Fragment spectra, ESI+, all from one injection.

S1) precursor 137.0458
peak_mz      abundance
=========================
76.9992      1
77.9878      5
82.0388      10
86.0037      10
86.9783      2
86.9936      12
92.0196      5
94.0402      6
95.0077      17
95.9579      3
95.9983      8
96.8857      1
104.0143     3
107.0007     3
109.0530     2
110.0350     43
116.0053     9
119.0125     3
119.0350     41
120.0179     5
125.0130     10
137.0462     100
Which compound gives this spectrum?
Likely formula C5H4N4O ([M+H]+, ion C5H5N4O+). Confidence 0.92. RT = 1.7 min.
Structure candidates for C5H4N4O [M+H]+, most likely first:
  Allopurinol, Oc1ncnc2n[nH]cc12 (0.11)
  Hypoxanthine, Oc1ncnc2nc[nH]c12 (0.09)
  2-amino-1H-imidazole-5-carbonyl cyanide, N#CC(=O)c1cnc(N)[nH]1 (0.03)
  something else (0.77)

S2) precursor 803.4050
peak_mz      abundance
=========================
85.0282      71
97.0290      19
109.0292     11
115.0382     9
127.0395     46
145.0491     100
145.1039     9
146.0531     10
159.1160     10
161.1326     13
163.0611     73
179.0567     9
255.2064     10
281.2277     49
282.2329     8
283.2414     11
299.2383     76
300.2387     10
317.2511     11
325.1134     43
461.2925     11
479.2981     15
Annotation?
Likely formula C39H62O17 ([M+H]+, ion C39H63O17+). Likely class: Steroids and steroid derivatives. Confidence 0.95. RT = 2.5 min

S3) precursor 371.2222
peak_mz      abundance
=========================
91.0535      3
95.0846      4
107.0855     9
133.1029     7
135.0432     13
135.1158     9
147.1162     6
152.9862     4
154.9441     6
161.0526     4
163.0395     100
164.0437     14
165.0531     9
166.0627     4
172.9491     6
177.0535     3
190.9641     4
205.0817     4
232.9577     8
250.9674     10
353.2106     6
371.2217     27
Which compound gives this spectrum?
The ion is C23H31O4+. Confidence 0.96. RT = 3.5 min

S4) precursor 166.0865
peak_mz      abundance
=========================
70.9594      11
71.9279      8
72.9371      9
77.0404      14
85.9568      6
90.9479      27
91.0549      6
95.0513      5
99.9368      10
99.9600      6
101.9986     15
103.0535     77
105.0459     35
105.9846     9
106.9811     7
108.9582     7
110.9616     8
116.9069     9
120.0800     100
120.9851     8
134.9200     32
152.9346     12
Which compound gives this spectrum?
Likely formula C9H11NO2 ([M+H]+, ion C9H12NO2+). Confidence 0.90. RT = 1.2 min.
Structure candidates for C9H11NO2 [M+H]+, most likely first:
  Phenylalanine, NC(Cc1ccccc1)C(=O)O (0.34)
  2-(3-aminophenyl)propanoic Acid, CC(C(=O)O)c1cccc(N)c1 (0.03)
  something else (0.63)

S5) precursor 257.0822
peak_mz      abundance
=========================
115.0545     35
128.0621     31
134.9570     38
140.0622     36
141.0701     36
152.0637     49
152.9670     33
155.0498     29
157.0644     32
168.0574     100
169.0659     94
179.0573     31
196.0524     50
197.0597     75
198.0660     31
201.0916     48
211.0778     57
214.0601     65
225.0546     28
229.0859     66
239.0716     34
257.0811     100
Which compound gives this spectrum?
The ion is C15H13O4+. Confidence 1.00. RT = 2.7 min

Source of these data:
Instrument: Maxis II HD Bruker q-TOF
Run type: standard
Dataset: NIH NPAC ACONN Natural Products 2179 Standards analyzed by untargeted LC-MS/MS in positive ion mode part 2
